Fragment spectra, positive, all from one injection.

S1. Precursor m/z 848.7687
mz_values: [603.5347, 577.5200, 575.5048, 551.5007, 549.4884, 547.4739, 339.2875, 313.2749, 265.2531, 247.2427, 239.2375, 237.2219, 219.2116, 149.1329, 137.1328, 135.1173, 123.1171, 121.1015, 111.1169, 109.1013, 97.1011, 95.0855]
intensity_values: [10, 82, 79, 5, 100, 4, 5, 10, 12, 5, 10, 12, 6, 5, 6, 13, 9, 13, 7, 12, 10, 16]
annotation: ["C39H71O4+", "C37H69O4+", "C37H67O4+", null, "C35H65O4+", null, null, "C19H37O3+", "C18H33O+", "C18H31+", "C16H31O+", "C16H29O+", "C16H27+", "C11H17+", "C10H17+", "C10H15+", "C9H15+", "C9H13+", "C8H15+", "C8H13+", "C7H13+", "C7H11+"]
Interpretation: Lipid: TG 50:2 (C53H98O6, [M+NH4]+). Elutes at 27.8 min.

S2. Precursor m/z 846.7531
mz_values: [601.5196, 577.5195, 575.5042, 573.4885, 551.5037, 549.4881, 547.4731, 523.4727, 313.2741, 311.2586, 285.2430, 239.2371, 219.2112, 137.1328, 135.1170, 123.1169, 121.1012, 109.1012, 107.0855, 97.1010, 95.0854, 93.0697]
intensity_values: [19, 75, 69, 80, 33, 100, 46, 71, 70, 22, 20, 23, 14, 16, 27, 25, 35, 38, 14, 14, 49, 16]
annotation: ["C39H69O4+", "C37H69O4+", "C37H67O4+", "C37H65O4+", "C35H67O4+", "C35H65O4+", "C35H63O4+", "C33H63O4+", "C19H37O3+", "C19H35O3+", "C17H33O3+", "C16H31O+", "C16H27+", "C10H17+", "C10H15+", "C9H15+", "C9H13+", "C8H13+", "C8H11+", "C7H13+", "C7H11+", "C7H9+"]
Interpretation: [M+NH4]+ of TG 50:3, C53H96O6 (rule-based lipid annotation). Elutes at 27.6 min.

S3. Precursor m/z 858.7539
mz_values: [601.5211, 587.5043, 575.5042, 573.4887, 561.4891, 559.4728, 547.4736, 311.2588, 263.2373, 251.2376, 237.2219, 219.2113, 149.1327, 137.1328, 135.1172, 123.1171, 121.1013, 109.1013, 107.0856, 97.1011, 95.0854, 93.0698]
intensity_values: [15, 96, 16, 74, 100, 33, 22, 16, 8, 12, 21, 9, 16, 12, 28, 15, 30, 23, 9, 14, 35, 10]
annotation: ["C39H69O4+", "C38H67O4+", "C37H67O4+", "C37H65O4+", "C36H65O4+", "C36H63O4+", "C35H63O4+", "C19H35O3+", "C18H31O+", "C17H31O+", "C16H29O+", "C16H27+", "C11H17+", "C10H17+", "C10H15+", "C9H15+", "C9H13+", "C8H13+", "C8H11+", "C7H13+", "C7H11+", "C7H9+"]
Interpretation: Level 3: TG 51:4 | C54H96O6 | [M+NH4]+. Elutes at 27.1 min.

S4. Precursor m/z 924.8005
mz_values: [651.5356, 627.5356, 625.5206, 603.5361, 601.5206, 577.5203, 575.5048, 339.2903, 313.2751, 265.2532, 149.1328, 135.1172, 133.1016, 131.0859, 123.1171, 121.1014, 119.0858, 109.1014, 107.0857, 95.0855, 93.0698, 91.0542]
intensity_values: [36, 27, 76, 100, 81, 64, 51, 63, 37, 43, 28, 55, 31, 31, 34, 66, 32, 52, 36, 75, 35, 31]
annotation: ["C43H71O4+", "C41H71O4+", "C41H69O4+", "C39H71O4+", "C39H69O4+", "C37H69O4+", "C37H67O4+", "C21H39O3+", "C19H37O3+", "C18H33O+", "C11H17+", "C10H15+", "C10H13+", "C10H11+", "C9H15+", "C9H13+", "C9H11+", "C8H13+", "C8H11+", "C7H11+", "C7H9+", "C7H7+"]
Interpretation: triacylglycerol; TG 56:6; C59H102O6; [M+NH4]+. Elutes at 27.8 min.

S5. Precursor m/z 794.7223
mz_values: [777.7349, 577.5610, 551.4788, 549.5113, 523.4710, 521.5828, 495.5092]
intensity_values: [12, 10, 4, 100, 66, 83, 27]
annotation: [null, null, null, null, "C33H63O4+", null, null]
Interpretation: Composition C49H96NO6+; not identified further. Likely class: Glycerolipids. Elutes at 27.2 min.

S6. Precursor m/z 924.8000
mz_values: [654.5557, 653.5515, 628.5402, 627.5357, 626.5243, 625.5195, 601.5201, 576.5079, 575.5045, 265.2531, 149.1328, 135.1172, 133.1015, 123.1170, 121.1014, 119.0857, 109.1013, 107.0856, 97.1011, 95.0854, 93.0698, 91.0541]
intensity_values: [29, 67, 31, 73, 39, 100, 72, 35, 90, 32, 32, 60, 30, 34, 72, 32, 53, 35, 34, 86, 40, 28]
annotation: [null, "C43H73O4+", null, "C41H71O4+", null, "C41H69O4+", "C39H69O4+", null, "C37H67O4+", "C18H33O+", "C11H17+", "C10H15+", "C10H13+", "C9H15+", "C9H13+", "C9H11+", "C8H13+", "C8H11+", "C7H13+", "C7H11+", "C7H9+", "C7H7+"]
Interpretation: Lipid: TG 56:6 (C59H102O6, [M+NH4]+). Elutes at 27.5 min.

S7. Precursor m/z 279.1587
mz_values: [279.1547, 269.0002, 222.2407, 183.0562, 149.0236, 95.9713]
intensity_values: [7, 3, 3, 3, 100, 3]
annotation: [null, null, null, null, "C8H5O3+", null]
Interpretation: Ion C16H23O4+, likely [M+H]+ of C16H22O4; structure open. Likely class: Benzene and substituted derivatives. Elutes at 27.2 min.
Chance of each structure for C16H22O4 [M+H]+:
Diisobutyl phthalate, CC(C)COC(=O)c1ccccc1C(=O)OCC(C)C, p=0.29
Octyl hydrogen phthalate, CCCCCCCCOC(=O)c1ccccc1C(=O)O, p=0.07
Dibutyl phthalate, CCCCOC(=O)c1ccccc1C(=O)OCCCC, p=0.06
2-Methyl butyl propyl phthalate, CCCOC(=O)c1ccccc1C(=O)OCC(C)CC, p=0.03
none of these, p=0.55

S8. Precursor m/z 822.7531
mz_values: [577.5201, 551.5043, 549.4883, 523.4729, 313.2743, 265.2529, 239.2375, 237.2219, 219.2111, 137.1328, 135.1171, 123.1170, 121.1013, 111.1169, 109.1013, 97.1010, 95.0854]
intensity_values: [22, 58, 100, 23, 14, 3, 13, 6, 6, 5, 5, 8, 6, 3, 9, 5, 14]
annotation: ["C37H69O4+", "C35H67O4+", "C35H65O4+", "C33H63O4+", "C19H37O3+", null, "C16H31O+", "C16H29O+", "C16H27+", "C10H17+", "C10H15+", "C9H15+", "C9H13+", null, "C8H13+", "C7H13+", "C7H11+"]
Interpretation: Level 3: TG 48:1 | C51H96O6 | [M+NH4]+. Only the total of carbons and double bonds is known. Elutes at 27.8 min.

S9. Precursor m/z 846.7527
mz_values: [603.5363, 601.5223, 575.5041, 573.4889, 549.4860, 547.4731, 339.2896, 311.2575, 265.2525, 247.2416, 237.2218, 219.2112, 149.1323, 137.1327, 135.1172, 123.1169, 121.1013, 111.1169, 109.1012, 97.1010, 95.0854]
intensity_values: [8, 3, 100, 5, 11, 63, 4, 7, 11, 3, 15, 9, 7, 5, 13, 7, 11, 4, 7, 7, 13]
annotation: ["C39H71O4+", null, "C37H67O4+", "C37H65O4+", null, "C35H63O4+", "C21H39O3+", "C19H35O3+", "C18H33O+", null, "C16H29O+", "C16H27+", "C11H17+", "C10H17+", "C10H15+", "C9H15+", "C9H13+", null, "C8H13+", "C7H13+", "C7H11+"]
Interpretation: [M+NH4]+ of TG 50:3, C53H96O6 (rule-based lipid annotation). Sum composition; the individual chains are not resolved. Elutes at 27.3 min.

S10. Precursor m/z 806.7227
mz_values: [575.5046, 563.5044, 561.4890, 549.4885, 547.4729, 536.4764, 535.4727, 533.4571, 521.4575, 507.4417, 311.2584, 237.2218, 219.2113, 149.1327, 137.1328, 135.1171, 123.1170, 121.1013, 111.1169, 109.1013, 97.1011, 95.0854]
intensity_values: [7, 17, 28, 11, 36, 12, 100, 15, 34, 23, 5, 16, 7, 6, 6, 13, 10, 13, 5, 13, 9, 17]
annotation: ["C37H67O4+", "C36H67O4+", "C36H65O4+", "C35H65O4+", "C35H63O4+", null, "C34H63O4+", "C34H61O4+", "C33H61O4+", "C32H59O4+", "C19H35O3+", "C16H29O+", "C16H27+", "C11H17+", "C10H17+", "C10H15+", "C9H15+", "C9H13+", "C8H15+", "C8H13+", "C7H13+", "C7H11+"]
Interpretation: triacylglycerol; TG 47:2; C50H92O6; [M+NH4]+. Elutes at 27.0 min.

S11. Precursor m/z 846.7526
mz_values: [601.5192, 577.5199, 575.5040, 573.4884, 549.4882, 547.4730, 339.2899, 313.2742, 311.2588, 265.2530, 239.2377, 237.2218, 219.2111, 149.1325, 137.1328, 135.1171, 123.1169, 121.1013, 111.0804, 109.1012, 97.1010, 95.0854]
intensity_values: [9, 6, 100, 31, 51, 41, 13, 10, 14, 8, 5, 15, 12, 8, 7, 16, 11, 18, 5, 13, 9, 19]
annotation: ["C39H69O4+", "C37H69O4+", "C37H67O4+", "C37H65O4+", "C35H65O4+", "C35H63O4+", "C21H39O3+", "C19H37O3+", "C19H35O3+", "C18H33O+", "C16H31O+", "C16H29O+", "C16H27+", "C11H17+", "C10H17+", "C10H15+", "C9H15+", "C9H13+", "C7H11O+", "C8H13+", "C7H13+", "C7H11+"]
Interpretation: Level 3: TG 50:3 | C53H96O6 | [M+NH4]+. Elutes at 27.4 min.

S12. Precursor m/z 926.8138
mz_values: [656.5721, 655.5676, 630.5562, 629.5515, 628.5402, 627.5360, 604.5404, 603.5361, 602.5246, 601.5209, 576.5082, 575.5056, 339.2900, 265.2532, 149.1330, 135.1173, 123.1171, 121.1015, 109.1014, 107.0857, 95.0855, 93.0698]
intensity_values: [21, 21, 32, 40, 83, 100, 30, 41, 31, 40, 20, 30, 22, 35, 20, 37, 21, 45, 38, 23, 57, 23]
annotation: ["C43H76O4+•", "C43H75O4+", null, "C41H73O4+", null, "C41H71O4+", null, "C39H71O4+", null, "C39H69O4+", null, "C37H67O4+", "C21H39O3+", "C18H33O+", "C11H17+", "C10H15+", "C9H15+", "C9H13+", "C8H13+", "C8H11+", "C7H11+", "C7H9+"]
Interpretation: triacylglycerol; TG 56:5; C59H104O6; [M+NH4]+. Sum composition; the individual chains are not resolved. Elutes at 27.9 min.

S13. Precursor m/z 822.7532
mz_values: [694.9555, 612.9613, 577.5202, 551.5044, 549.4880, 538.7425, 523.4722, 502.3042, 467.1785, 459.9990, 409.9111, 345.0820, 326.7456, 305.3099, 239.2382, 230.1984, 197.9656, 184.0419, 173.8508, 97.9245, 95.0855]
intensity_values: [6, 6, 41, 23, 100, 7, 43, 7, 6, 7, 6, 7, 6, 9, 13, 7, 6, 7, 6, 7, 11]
annotation: [null, null, "C37H69O4+", "C35H67O4+", "C35H65O4+", null, "C33H63O4+", null, null, null, null, null, null, null, null, null, null, null, null, null, "C7H11+"]
Interpretation: Level 3: TG 48:1 | C51H96O6 | [M+NH4]+. Elutes at 27.7 min.

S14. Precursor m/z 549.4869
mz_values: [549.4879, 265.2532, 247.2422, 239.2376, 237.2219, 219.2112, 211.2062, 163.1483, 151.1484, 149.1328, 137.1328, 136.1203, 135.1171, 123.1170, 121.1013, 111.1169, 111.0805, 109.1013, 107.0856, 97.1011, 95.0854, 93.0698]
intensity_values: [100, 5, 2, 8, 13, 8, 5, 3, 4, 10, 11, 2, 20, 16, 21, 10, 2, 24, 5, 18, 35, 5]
annotation: ["C35H65O4+ precursor", "C18H33O+", "C18H31+", "C16H31O+", "C16H29O+", "C16H27+", "C14H27O+", "C12H19+", "C11H19+", "C11H17+", "C10H17+", null, "C10H15+", "C9H15+", "C9H13+", "C8H15+", "C7H11O+", "C8H13+", "C8H11+", "C7H13+", "C7H11+", "C7H9+"]
Interpretation: Composition C35H65O4+; not identified further. Likely class: Glycerolipids. Elutes at 27.2 min.

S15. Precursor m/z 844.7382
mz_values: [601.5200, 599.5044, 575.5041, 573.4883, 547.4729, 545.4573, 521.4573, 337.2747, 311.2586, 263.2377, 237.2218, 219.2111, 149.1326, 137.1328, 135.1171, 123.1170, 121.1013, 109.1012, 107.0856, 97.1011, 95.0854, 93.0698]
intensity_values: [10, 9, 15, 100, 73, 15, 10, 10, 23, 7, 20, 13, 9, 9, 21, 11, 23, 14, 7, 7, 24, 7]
annotation: ["C39H69O4+", "C39H67O4+", "C37H67O4+", "C37H65O4+", "C35H63O4+", "C35H61O4+", "C33H61O4+", "C21H37O3+", "C19H35O3+", "C18H31O+", "C16H29O+", "C16H27+", "C11H17+", "C10H17+", "C10H15+", "C9H15+", "C9H13+", "C8H13+", "C8H11+", "C7H13+", "C7H11+", "C7H9+"]
Interpretation: triacylglycerol; TG 50:4; C53H94O6; [M+NH4]+. Sum composition; the individual chains are not resolved. Elutes at 26.9 min.

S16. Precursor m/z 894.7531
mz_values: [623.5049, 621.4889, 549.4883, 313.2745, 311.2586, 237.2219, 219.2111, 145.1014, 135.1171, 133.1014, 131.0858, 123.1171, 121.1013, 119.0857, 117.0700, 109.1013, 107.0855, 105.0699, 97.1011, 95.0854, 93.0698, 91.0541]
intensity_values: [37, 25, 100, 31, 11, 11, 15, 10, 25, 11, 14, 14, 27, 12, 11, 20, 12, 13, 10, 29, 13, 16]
annotation: ["C41H67O4+", "C41H65O4+", "C35H65O4+", "C19H37O3+", "C19H35O3+", "C16H29O+", "C16H27+", "C11H13+", "C10H15+", "C10H13+", "C10H11+", "C9H15+", "C9H13+", "C9H11+", "C9H9+", "C8H13+", "C8H11+", "C8H9+", "C7H13+", "C7H11+", "C7H9+", "C7H7+"]
Interpretation: [M+NH4]+ of TG 54:7, C57H96O6 (rule-based lipid annotation). Elutes at 27.1 min.

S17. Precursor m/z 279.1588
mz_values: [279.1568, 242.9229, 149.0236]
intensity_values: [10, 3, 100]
annotation: ["C16H23O4+ precursor", null, "C8H5O3+"]
Interpretation: Ion C16H23O4+, likely [M+H]+ of C16H22O4; structure open. Likely class: Benzene and substituted derivatives. Elutes at 27.0 min.
Chance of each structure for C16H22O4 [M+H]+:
Dibutyl phthalate, CCCCOC(=O)c1ccccc1C(=O)OCCCC, p=0.46
Diisobutyl phthalate, CC(C)COC(=O)c1ccccc1C(=O)OCC(C)C, p=0.06
Octyl hydrogen phthalate, CCCCCCCCOC(=O)c1ccccc1C(=O)O, p=0.05
none of these, p=0.43

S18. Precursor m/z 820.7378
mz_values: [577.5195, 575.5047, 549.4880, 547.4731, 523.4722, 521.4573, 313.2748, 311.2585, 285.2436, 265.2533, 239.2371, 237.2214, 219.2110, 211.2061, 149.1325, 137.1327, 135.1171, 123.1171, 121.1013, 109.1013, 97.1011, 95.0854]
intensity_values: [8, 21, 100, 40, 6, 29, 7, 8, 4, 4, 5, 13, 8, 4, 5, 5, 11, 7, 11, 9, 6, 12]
annotation: ["C37H69O4+", "C37H67O4+", "C35H65O4+", "C35H63O4+", "C33H63O4+", "C33H61O4+", "C19H37O3+", "C19H35O3+", null, null, "C16H31O+", "C16H29O+", "C16H27+", null, "C11H17+", "C10H17+", "C10H15+", "C9H15+", "C9H13+", "C8H13+", "C7H13+", "C7H11+"]
Interpretation: Lipid: TG 48:2 (C51H94O6, [M+NH4]+). Sum composition; the individual chains are not resolved. Elutes at 27.3 min.

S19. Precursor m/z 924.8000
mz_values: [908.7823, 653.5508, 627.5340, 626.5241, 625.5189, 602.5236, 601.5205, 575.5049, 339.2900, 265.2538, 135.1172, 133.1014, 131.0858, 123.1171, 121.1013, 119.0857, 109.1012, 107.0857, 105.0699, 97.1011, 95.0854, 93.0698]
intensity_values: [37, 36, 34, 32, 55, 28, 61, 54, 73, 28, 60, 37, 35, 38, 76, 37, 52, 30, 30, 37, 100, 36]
annotation: ["C59H104O6+•", "C43H73O4+", "C41H71O4+", null, "C41H69O4+", null, "C39H69O4+", "C37H67O4+", "C21H39O3+", "C18H33O+", "C10H15+", "C10H13+", "C10H11+", "C9H15+", "C9H13+", "C9H11+", "C8H13+", "C8H11+", "C8H9+", "C7H13+", "C7H11+", "C7H9+"]
Interpretation: Composition C59H106NO6+; not identified further. Likely class: Glycerolipids. Elutes at 27.6 min.

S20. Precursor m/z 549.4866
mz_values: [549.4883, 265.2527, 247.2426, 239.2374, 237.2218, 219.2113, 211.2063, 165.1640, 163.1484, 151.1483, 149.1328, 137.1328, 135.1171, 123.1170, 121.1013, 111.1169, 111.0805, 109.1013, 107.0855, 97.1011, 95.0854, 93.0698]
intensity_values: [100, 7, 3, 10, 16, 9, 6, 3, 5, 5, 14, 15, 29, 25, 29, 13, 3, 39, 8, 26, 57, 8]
annotation: ["C35H65O4+ precursor", "C18H33O+", "C18H31+", "C16H31O+", "C16H29O+", "C16H27+", "C14H27O+", "C12H21+", "C12H19+", "C11H19+", "C11H17+", "C10H17+", "C10H15+", "C9H15+", "C9H13+", "C8H15+", "C7H11O+", "C8H13+", "C8H11+", "C7H13+", "C7H11+", "C7H9+"]
Interpretation: Composition C35H65O4+; not identified further. Likely class: Glycerolipids. Elutes at 27.7 min.

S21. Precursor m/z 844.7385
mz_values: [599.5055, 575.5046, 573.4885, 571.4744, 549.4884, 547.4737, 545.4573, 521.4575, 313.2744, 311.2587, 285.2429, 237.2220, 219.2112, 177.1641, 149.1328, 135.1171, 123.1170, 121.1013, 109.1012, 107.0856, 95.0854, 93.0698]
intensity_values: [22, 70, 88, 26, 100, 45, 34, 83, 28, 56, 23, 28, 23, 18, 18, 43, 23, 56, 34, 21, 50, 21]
annotation: ["C39H67O4+", "C37H67O4+", "C37H65O4+", "C37H63O4+", "C35H65O4+", "C35H63O4+", "C35H61O4+", "C33H61O4+", "C19H37O3+", "C19H35O3+", "C17H33O3+", "C16H29O+", "C16H27+", "C13H21+", "C11H17+", "C10H15+", "C9H15+", "C9H13+", "C8H13+", "C8H11+", "C7H11+", "C7H9+"]
Interpretation: [M+NH4]+ of TG 50:4, C53H94O6 (rule-based lipid annotation). Elutes at 27.1 min.

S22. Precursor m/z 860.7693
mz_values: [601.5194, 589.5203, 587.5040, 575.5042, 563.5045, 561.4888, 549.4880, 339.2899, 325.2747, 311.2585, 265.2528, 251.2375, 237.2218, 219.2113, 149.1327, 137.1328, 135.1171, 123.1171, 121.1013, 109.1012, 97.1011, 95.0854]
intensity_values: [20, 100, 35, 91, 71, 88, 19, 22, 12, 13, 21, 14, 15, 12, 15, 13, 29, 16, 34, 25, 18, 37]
annotation: ["C39H69O4+", "C38H69O4+", "C38H67O4+", "C37H67O4+", "C36H67O4+", "C36H65O4+", "C35H65O4+", "C21H39O3+", "C20H37O3+", "C19H35O3+", "C18H33O+", "C17H31O+", "C16H29O+", "C16H27+", "C11H17+", "C10H17+", "C10H15+", "C9H15+", "C9H13+", "C8H13+", "C7H13+", "C7H11+"]
Interpretation: Level 3: TG 51:3 | C54H98O6 | [M+NH4]+. Elutes at 27.6 min.

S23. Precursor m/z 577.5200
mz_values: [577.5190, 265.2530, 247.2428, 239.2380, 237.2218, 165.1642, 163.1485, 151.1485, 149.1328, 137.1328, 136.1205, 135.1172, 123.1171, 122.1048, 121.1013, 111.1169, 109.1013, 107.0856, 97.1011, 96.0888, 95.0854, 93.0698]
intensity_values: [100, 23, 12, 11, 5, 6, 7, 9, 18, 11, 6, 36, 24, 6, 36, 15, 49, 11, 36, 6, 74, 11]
annotation: ["C37H69O4+ precursor", "C18H33O+", "C18H31+", "C16H31O+", "C16H29O+", "C12H21+", "C12H19+", "C11H19+", "C11H17+", "C10H17+", null, "C10H15+", "C9H15+", null, "C9H13+", "C8H15+", "C8H13+", "C8H11+", "C7H13+", null, "C7H11+", "C7H9+"]
Interpretation: Composition C37H69O4+; not identified further. Likely class: Glycerolipids. Elutes at 27.8 min.

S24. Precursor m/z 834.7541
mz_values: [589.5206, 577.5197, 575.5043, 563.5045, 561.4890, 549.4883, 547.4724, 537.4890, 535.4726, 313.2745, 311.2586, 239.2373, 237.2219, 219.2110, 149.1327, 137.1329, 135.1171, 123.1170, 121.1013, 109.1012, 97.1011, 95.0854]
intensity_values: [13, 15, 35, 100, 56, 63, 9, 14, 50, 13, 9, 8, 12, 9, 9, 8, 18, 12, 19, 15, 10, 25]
annotation: ["C38H69O4+", "C37H69O4+", "C37H67O4+", "C36H67O4+", "C36H65O4+", "C35H65O4+", "C35H63O4+", "C34H65O4+", "C34H63O4+", "C19H37O3+", "C19H35O3+", "C16H31O+", "C16H29O+", "C16H27+", "C11H17+", "C10H17+", "C10H15+", "C9H15+", "C9H13+", "C8H13+", "C7H13+", "C7H11+"]
Interpretation: Lipid: TG 49:2 (C52H96O6, [M+NH4]+). Elutes at 27.6 min.

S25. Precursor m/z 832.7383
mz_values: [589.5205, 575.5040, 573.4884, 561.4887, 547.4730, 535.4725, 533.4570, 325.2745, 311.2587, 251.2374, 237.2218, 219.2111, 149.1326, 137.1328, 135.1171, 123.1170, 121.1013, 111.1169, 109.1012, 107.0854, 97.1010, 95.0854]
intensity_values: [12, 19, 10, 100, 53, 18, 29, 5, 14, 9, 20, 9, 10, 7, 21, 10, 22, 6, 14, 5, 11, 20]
annotation: ["C38H69O4+", "C37H67O4+", "C37H65O4+", "C36H65O4+", "C35H63O4+", "C34H63O4+", "C34H61O4+", "C20H37O3+", "C19H35O3+", "C17H31O+", "C16H29O+", "C16H27+", "C11H17+", "C10H17+", "C10H15+", "C9H15+", "C9H13+", "C8H15+", "C8H13+", "C8H11+", "C7H13+", "C7H11+"]
Interpretation: triacylglycerol; TG 49:3; C52H94O6; [M+NH4]+. Sum composition; the individual chains are not resolved. Elutes at 27.0 min.

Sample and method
Species: Homo sapiens
Mass spectrometer: LTQ Orbitrap Velos
Method: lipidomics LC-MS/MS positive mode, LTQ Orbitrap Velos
Treatment: mock infection (no virus)
Extract: chloroform/methanol lipid phase (MPLEx)
Material: hepatocarcinoma cell line cells
Time: 0 h
Data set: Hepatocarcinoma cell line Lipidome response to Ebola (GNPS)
